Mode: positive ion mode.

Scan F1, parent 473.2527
very strong: 135.0803 [C9H11O+], 223.1328 [C13H19O3+]. strong: 113.0596 [C6H9O2+]. medium: 291.1585 [C17H23O4+]. weak: 107.0490 [C7H7O+], 161.0960 [C11H13O+].
Best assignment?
Ion formula C27H37O7+; adduct and structure open. Class: Benzene and substituted derivatives. (p = 0.98). Observed at 296 s.

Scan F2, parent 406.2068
very strong: 143.0704 [C7H11O3+], 211.0966 [C11H15O4+]. strong: 113.0597 [C6H9O2+]. medium: 87.0442 [C4H7O2+], 129.0546 [C6H9O3+], 199.0967 [C10H15O4+], 229.1074 [C11H17O5+], 371.1703 [C18H27O8+ (loss of H2O + NH3)]. weak: 127.0755 [C7H11O2+], 135.0806 [C9H11O+].
What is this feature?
C18H32NO9+; most likely C18H28O9 as [M+NH4]+. No structure assigned. (p = 0.92). Observed at 208 s.

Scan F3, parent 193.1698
very strong: 193.1698 [precursor]. strong: 176.1434 [C12H18N+ (loss of NH3)]. weak: 120.0808 [C8H10N+ (loss of C4H11N)], 134.0964 [C9H12N+ (loss of C3H9N)], 137.1075 [C8H13N2+ (loss of C4H8)], 148.1121 [C10H14N+ (loss of C2H7N)], 150.1275 [C10H16N+ (loss of C2H5N)], 151.0865, 165.1385 [C10H17N2+ (loss of C2H4)], 176.1096.
What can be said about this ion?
C12H21N2+; most likely C12H20N2 as [M+H]+. No structure assigned. (p = 0.87). Observed at 153 s.

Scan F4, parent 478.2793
very strong: 159.1016 [C8H15O3+]. strong: 135.0803 [C9H11O+], 209.1173 [C12H17O3+]. medium: 113.0596 [C6H9O2+], 173.0960 [C12H13O+], 179.1066 [C11H15O2+], 223.1326 [C13H19O3+]. weak: 145.0856 [C7H13O3+], 293.1748 [C17H25O4+], 443.2415 [C26H35O6+ (loss of H2O + NH3)].
Best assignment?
C26H40NO7+; most likely C26H36O7 as [M+NH4]+. No structure assigned. Class: Benzene and substituted derivatives. (p = 0.97). Observed at 262 s.

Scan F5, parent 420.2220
very strong: 113.0597 [C6H9O2+]. strong: 229.1072 [C11H17O5+]. medium: 185.0809 [C9H13O4+]. weak: 167.0703 [C9H11O3+], 385.1857 [C19H29O8+ (loss of H2O + NH3)].
Best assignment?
C19H34NO9+; most likely C19H30O9 as [M+NH4]+. No structure assigned. (p = 0.97). Observed at 216 s.

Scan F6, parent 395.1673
very strong: 395.1680 [precursor]. medium: 241.1048 [C10H18NaO5+]. weak: 351.2504.
Identity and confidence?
C18H28NaO8+; most likely C18H28O8 as [M+Na]+. No structure assigned. (p = 0.97). Observed at 229 s.
Structure candidates for C18H28O8 [M+Na]+, most likely first: 12% C=C(C)C(=O)OCCOCCOCCOC(=O)C1CCCCC1C(=O)O (in silico) | 3% C=C(C)C(=O)OC(O)(OC(=O)C(=C)C)C(C)(C)C1OCC(C)(CO)CO1 | 85% other

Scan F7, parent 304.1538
very strong: 182.1175 [C10H16NO2+]. strong: 304.1538 [precursor]. medium: 82.0652 [C5H8N+]. weak: 105.0334 [C7H5O+ benzoyl], 150.0913 [C9H12NO+].
What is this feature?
Level 2: Cocaine | C17H21NO4 | [M+H]+ | COC(=O)C1C(OC(=O)c2ccccc2)CC2CCC1N2C. Belongs to Benzene and substituted derivatives. Observed at 143 s.

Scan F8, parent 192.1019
very strong: 192.1017 [precursor]. medium: 91.0542 [C7H7+]. weak: 86.0965, 100.1120, 108.0807 [C7H10N+ (loss of C4H4O2)], 150.0914 [C9H12NO+ (loss of C2H2O)], 174.0911 [C11H12NO+ (loss of H2O)].
Best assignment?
Ion formula C11H14NO2+; adduct and structure open. (p = 0.99). Observed at 108 s.

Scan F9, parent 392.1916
very strong: 113.0597 [C6H9O2+]. medium: 111.0441 [C6H7O2+], 113.0234 [C5H5O3+], 201.0757 [C9H13O5+]. weak: 85.0285 [C4H5O2+], 157.0497 [C7H9O4+], 357.1550 [C17H25O8+ (loss of H2O + NH3)], 375.1799.
Annotation?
C17H30NO9+; most likely C17H26O9 as [M+NH4]+. No structure assigned. Class: Carboxylic acids and derivatives. (p = 0.98). Observed at 188 s.

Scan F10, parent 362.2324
very strong: 163.1117 [C11H15O+]. strong: 135.0805 [C9H11O+], 223.1331 [C13H19O3+]. medium: 302.2111 [C19H28NO2+ (loss of C2H4O2)], 327.2527. weak: 107.0489 [C7H7O+], 113.0963 [C7H13O+], 138.0911 [C8H12NO+], 190.0864 [C11H12NO2+], 271.2269.
Which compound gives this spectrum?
Ion formula C21H32NO4+; adduct and structure open. (p = 0.99). Observed at 290 s.

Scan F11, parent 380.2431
very strong: 380.2434 [precursor]. strong: 99.0441 [C5H7O2+], 152.0707 [C8H10NO2+], 276.1956 [C17H26NO2+]. medium: 134.0600 [C8H8NO+], 164.0707 [C9H10NO2+], 268.1179 [C13H18NO5+]. weak: 108.0808 [C7H10N+], 117.0546 [C5H9O3+], 264.1957 [C16H26NO2+].
Best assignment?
C21H34NO5+; most likely C21H33NO5 as [M+H]+. No structure assigned. Class: Benzene and substituted derivatives. (p = 0.99). Observed at 319 s.

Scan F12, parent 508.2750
very strong: 113.0597 [C6H9O2+]. medium: 167.0704 [C9H11O3+], 185.0809 [C9H13O4+]. weak: 273.1330 [C13H21O6+], 385.1860.
What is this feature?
C23H42NO11+; most likely C23H38O11 as [M+NH4]+. No structure assigned. (p = 0.85). Observed at 222 s.

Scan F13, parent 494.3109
very strong: 135.0805 [C9H11O+]. strong: 89.0598, 136.0839, 223.1332 [C13H19O3+], 224.1365, 267.1591 [C15H23O4+], 268.1625. medium: 133.0860, 161.0965 [C11H13O+], 179.1069 [C11H15O2+].
Identity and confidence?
C27H44NO7+; most likely C27H40O7 as [M+NH4]+. No structure assigned. (p = 0.95). Observed at 232 s.

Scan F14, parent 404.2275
very strong: 113.0597 [C6H9O2+]. medium: 127.0754 [C7H11O2+], 213.1122 [C11H17O4+].
Best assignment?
C19H34NO8+; most likely C19H30O8 as [M+NH4]+. No structure assigned. Class: Carboxylic acids and derivatives. (p = 0.98). Observed at 276 s.

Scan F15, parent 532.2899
very strong: 131.0703 [C6H11O3+]. strong: 113.0597 [C6H9O2+]. medium: 265.1433 [C15H21O4+]. weak: 135.0803 [C9H11O+], 179.1067 [C11H15O2+], 291.1588 [C17H23O4+].
Annotation?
C29H42NO8+; most likely C29H38O8 as [M+NH4]+. No structure assigned. Class: Benzene and substituted derivatives. (p = 0.94). Observed at 320 s.

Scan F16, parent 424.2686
very strong: 99.0441 [C5H7O2+]. strong: 117.0547 [C5H9O3+], 312.1439 [C15H22NO6+], 424.2702 [precursor]. medium: 161.0811 [C7H13O4+], 164.0708 [C9H10NO2+], 276.1959 [C17H26NO2+], 294.1336 [C15H20NO5+]. weak: 113.0599 [C6H9O2+].
Which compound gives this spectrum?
Ion formula C23H38NO6+; adduct and structure open. Class: Benzene and substituted derivatives. (p = 0.94). Observed at 318 s.

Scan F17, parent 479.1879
very strong: 143.0703 [C7H11O3+], 479.1885 [precursor]. strong: 337.1255 [C15H22NaO7+]. medium: 87.0441 [C4H7O2+], 229.1071 [C11H17O5+]. weak: 101.0597 [C5H9O2+], 179.1067 [C11H15O2+], 211.0965 [C11H15O4+], 251.0889 [C11H16NaO5+], 371.1703 [C18H27O8+].
Which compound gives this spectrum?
C22H32NaO10+; most likely C22H32O10 as [M+Na]+. No structure assigned. (p = 0.99). Observed at 278 s.
Structure candidates for C22H32O10 [M+Na]+, most likely first: 8% C=C(C)C(=O)OCC(O)COC(=O)C1CCCCC1C(=O)OCC(O)COC(=O)C(=C)C | 4% C=C(C)C(=O)OCC(O)COC(=O)C1CCC(C(=O)OCC(O)COC(=O)C(=C)C)CC1 | 3% C=C(C)C(=O)OCC(O)COC(=O)C(=C)CC(C)(C)C(=O)OCC(O)COC(=O)C(=C)C | 85% other

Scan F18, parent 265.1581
very strong: 105.0335 [C7H5O+], 265.1582 [precursor]. medium: 91.0542 [C7H7+], 105.0698 [C8H9+], 117.0698 [C9H9+], 159.1169 [C12H15+], 195.1168 [C15H15+ (loss of C4H6O)], 219.1170 [C17H15+ (loss of C2H6O)], 223.1118 [C16H15O+ (loss of C3H6)]. weak: 247.1480 [C19H19+ (loss of H2O)].
Annotation?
Ion formula C19H21O+; adduct and structure open. (p = 0.99). Observed at 208 s.

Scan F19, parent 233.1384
very strong: 127.0753 [C7H11O2+]. strong: 83.0493 [C5H7O+]. medium: 131.0491 [C9H7O+]. weak: 120.0807, 174.0913, 187.0861, 188.1066, 205.1334, 215.1180, 216.1019.
What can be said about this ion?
C11H21O5+; most likely C11H20O5 as [M+H]+. No structure assigned. (p = 0.97). Observed at 150 s.
Structure candidates for C11H20O5 [M+H]+, most likely first: 28% 2-[2-(2-hydroxyethoxy)ethoxy]ethyl 3-methylbut-2-enoate, CC(C)=CC(=O)OCCOCCOCCO | 18% 2-[2-(2-hydroxyethoxy)ethoxy]ethyl 2-methylbut-2-enoate, CC=C(C)C(=O)OCCOCCOCCO | 54% other

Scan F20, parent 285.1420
very strong: 86.0966 [C5H12N+]. medium: 113.0598, 198.0373 [C12H8NS+ (loss of C5H13N)], 285.1388 [precursor]. weak: 240.0841 [C15H14NS+ (loss of C2H7N)].
What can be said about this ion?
[M+H]+ of C17H20N2S: Promethazine, CC(CN1c2ccccc2Sc2ccccc21)N(C)C. Class: Benzothiazines. (p = 0.93). Observed at 191 s.
Structure candidates for C17H20N2S [M+H]+, most likely first: 93% Promethazine, CC(CN1c2ccccc2Sc2ccccc21)N(C)C | 3% Isopromethazine, CC(CN(C)C)N1c2ccccc2Sc2ccccc21 | 4% other

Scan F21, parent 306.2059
very strong: 306.2061 [precursor]. strong: 194.0812 [C10H12NO3+]. medium: 108.0808 [C7H10N+], 150.0914 [C9H12NO+]. weak: 113.0597 [C6H9O2+], 152.0707 [C8H10NO2+].
Which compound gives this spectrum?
C18H28NO3+; most likely C18H27NO3 as [M+H]+. No structure assigned. Class: Benzene and substituted derivatives. (p = 0.98). Observed at 324 s.

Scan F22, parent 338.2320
very strong: 237.1123 [C13H17O4+]. strong: 113.0599 [C6H9O2+], 264.1590 [C15H22NO3+ (loss of C4H10O)], 282.1696 [C15H24NO4+ (loss of C4H8)]. medium: 209.1169 [C12H17O3+], 293.1736 [C17H25O4+ (loss of C2H7N)]. weak: 128.0704 [C6H10NO2+], 135.0801 [C9H11O+], 181.0496 [C9H9O4+], 320.2212 [C19H30NO3+ (loss of H2O)].
Best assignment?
Tentative composition C19H32NO4+. (p = 0.81). Observed at 254 s.

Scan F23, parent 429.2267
very strong: 113.0596 [C6H9O2+]. medium: 135.0803 [C9H11O+], 223.1328 [C13H19O3+].
What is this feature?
Ion formula C25H33O6+; adduct and structure open. Class: Benzene and substituted derivatives. (p = 1.00). Observed at 299 s.

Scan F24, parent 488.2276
very strong: 235.0965 [C13H15O4+]. medium: 113.0596 [C6H9O2+], 143.0703 [C7H11O3+], 173.0961 [C12H13O+]. weak: 135.0804 [C9H11O+], 159.0804 [C11H11O+], 179.1066 [C11H15O2+].
What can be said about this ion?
C26H34NO8+; most likely C26H30O8 as [M+NH4]+. No structure assigned. Class: Benzene and substituted derivatives. (p = 0.99). Observed at 289 s.
Structure candidates for C26H30O8 [M+NH4]+, most likely first: 22% C=C(C)C(=O)OCC(O)COc1ccc(C(C)(C)c2ccc(OCC3COC(=O)O3)cc2)cc1 (in silico) | 78% other

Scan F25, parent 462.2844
very strong: 129.0910 [C7H13O2+], 179.1068 [C11H15O2+]. strong: 135.0805 [C9H11O+]. weak: 223.1333 [C13H19O3+], 307.1901 [C18H27O4+].
What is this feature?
Tentative composition C26H40NO6+. (p = 0.71). Observed at 313 s.

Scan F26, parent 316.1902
very strong: 316.1908 [precursor]. strong: 135.0805 [C9H11O+]. medium: 88.0758 [C4H10NO+], 179.1067 [C11H15O2+]. weak: 102.0914 [C5H12NO+], 107.0492 [C7H7O+], 182.1176 [C10H16NO2+], 187.0861, 267.1378 [C18H19O2+ (loss of CH7NO)].
Identity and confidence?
C19H26NO3+; most likely C19H25NO3 as [M+H]+. No structure assigned. Class: Benzene and substituted derivatives. (p = 0.95). Observed at 172 s.
Structure candidates for C19H25NO3 [M+H]+, most likely first: 21% CNCC(O)COc1ccc(C(C)(C)c2ccc(O)cc2)cc1 (in silico) | 79% other

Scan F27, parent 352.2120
very strong: 113.0597 [C6H9O2+], 123.1168 [C9H15+], 139.1118 [C9H15O+]. strong: 167.1069 [C10H15O2+], 335.2215. medium: 81.0701 [C6H9+], 109.1013 [C8H13+], 111.1169 [C8H15+]. weak: 121.1011 [C9H13+], 335.1843 [C19H27O5+ (loss of NH3)].
What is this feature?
C19H30NO5+; most likely C19H26O5 as [M+NH4]+. No structure assigned. (p = 0.94). Observed at 309 s.

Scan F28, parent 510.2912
very strong: 113.0597 [C6H9O2+]. strong: 275.1488 [C13H23O6+]. medium: 89.0598 [C4H9O2+], 133.0858 [C6H13O3+]. weak: 84.0809, 115.0754 [C6H11O2+], 187.0963 [C9H15O4+].
What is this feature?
Tentative composition C23H44NO11+. (p = 0.80). Observed at 224 s.

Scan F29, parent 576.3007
very strong: 113.0596 [C6H9O2+]. strong: 225.1122 [C12H17O4+], 253.1069 [C13H17O5+]. medium: 135.0804 [C9H11O+], 341.1594 [C17H25O7+]. weak: 133.0858 [C6H13O3+], 143.0702 [C7H11O3+], 163.0755 [C10H11O2+], 179.1065 [C11H15O2+], 313.1644 [C16H25O6+].
What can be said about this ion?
C27H46NO12+; most likely C27H42O12 as [M+NH4]+. No structure assigned. Class: Carboxylic acids and derivatives. (p = 0.89). Observed at 267 s.

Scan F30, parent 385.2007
very strong: 113.0596 [C6H9O2+]. strong: 179.1066 [C11H15O2+]. medium: 135.0803 [C9H11O+].
What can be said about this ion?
C23H29O5+; most likely C23H28O5 as [M+H]+. No structure assigned. Class: Benzene and substituted derivatives. (p = 0.99). Observed at 300 s.
Structure candidates for C23H28O5 [M+H]+, most likely first: 19% C=C(C)C(=O)OCCOc1ccc(C(C)(C)c2ccc(OCCO)cc2)cc1 (in silico) | 81% other

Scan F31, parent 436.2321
very strong: 113.0597 [C6H9O2+], 209.1173 [C12H17O3+]. strong: 117.0547 [C5H9O3+], 135.0805 [C9H11O+]. medium: 157.0861 [C8H13O3+], 173.0959 [C12H13O+], 181.0860 [C10H13O3+], 201.1130 [C10H17O4+], 251.1276 [C14H19O4+], 287.1484 [C14H23O6+].
Annotation?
C23H34NO7+; most likely C23H30O7 as [M+NH4]+. No structure assigned. Class: Benzene and substituted derivatives. (p = 0.97). Observed at 218 s.
Structure candidates for C23H30O7 [M+NH4]+, most likely first: 12% CC(=O)OCC(O)COc1ccc(C(C)(C)c2ccc(OCC(O)CO)cc2)cc1 (in silico) | 88% other

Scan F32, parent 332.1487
very strong: 149.0596 [C9H9O2+]. medium: 113.0596 [C6H9O2+], 141.0909 [C8H13O2+]. weak: 105.0334 [C7H5O+].
Annotation?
Ion formula C18H22NO5+; adduct and structure open. (p = 0.99). Observed at 282 s.

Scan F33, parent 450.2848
very strong: 135.0805 [C9H11O+], 179.1068 [C11H15O2+], 180.1102. strong: 136.0839, 223.1331 [C13H19O3+], 224.1365. medium: 89.0598, 107.0491 [C7H7O+], 113.0598 [C6H9O2+], 268.1634.
What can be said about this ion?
C25H40NO6+; most likely C25H36O6 as [M+NH4]+. No structure assigned. (p = 0.93). Observed at 229 s.

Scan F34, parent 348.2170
very strong: 164.0343 [C8H6NO3+], 330.2062 [C20H28NO3+ (loss of H2O)]. medium: 218.0813 [C12H12NO3+], 302.2117 [C19H28NO2+ (loss of CH2O2)], 348.2189 [precursor]. weak: 120.0444 [C7H6NO+], 132.0445 [C8H6NO+], 148.0394 [C8H6NO2+], 190.0864 [C11H12NO2+], 260.1647 [C16H22NO2+ (loss of C4H8O2)].
Best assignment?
C20H30NO4+; most likely C20H29NO4 as [M+H]+. No structure assigned. Class: Benzene and substituted derivatives. (p = 0.84). Observed at 312 s.

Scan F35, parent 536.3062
very strong: 113.0597 [C6H9O2+]. medium: 89.0598 [C4H9O2+], 123.0804 [C8H11O+], 133.0859 [C6H13O3+], 213.1122 [C11H17O4+]. weak: 95.0855 [C7H11+], 151.0754 [C9H11O2+], 195.1016 [C11H15O3+], 301.1642 [C15H25O6+].
Best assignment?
C25H46NO11+; most likely C25H42O11 as [M+NH4]+. No structure assigned. Class: Carboxylic acids and derivatives. (p = 0.77). Observed at 248 s.

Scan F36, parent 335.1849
very strong: 113.0597 [C6H9O2+]. medium: 85.0649 [C5H9O+], 161.0962 [C11H13O+], 187.1118 [C13H15O+]. weak: 249.1483 [C15H21O3+ (loss of C4H6O2)], 317.1746 [C19H25O4+ (loss of H2O)].
Which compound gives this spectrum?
Ion formula C19H27O5+; adduct and structure open. (p = 0.98). Observed at 287 s.

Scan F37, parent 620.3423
very strong: 135.0804 [C9H11O+], 161.0961 [C11H13O+], 179.1066 [C11H15O2+], 287.1481 [C14H23O6+]. strong: 89.0597 [C4H9O2+], 113.0597 [C6H9O2+], 127.0753 [C7H11O2+], 133.0859 [C6H13O3+], 199.0964 [C10H15O4+], 319.1537 [C18H23O5+].
Annotation?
C33H50NO10+; most likely C33H46O10 as [M+NH4]+. No structure assigned. Class: Benzene and substituted derivatives. (p = 0.93). Observed at 281 s.

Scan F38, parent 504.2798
very strong: 113.0596 [C6H9O2+]. medium: 127.0753 [C7H11O2+], 179.1066 [C11H15O2+]. weak: 99.0804 [C6H11O+], 135.0803 [C9H11O+], 157.0860 [C8H13O3+].
Identity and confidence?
C24H42NO10+; most likely C24H38O10 as [M+NH4]+. No structure assigned. (p = 0.92). Observed at 286 s.

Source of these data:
Organism or sample type: Homo sapiens
MS platform: Q Exactive
Sample: clinical group: no disease reported; extract: methanol-water (1:1); method: C18 reverse phase, ESI positive, Q Exactive; material: tooth powder
Project: phase2 1000 teeth
Keywords: Teeth, Stains
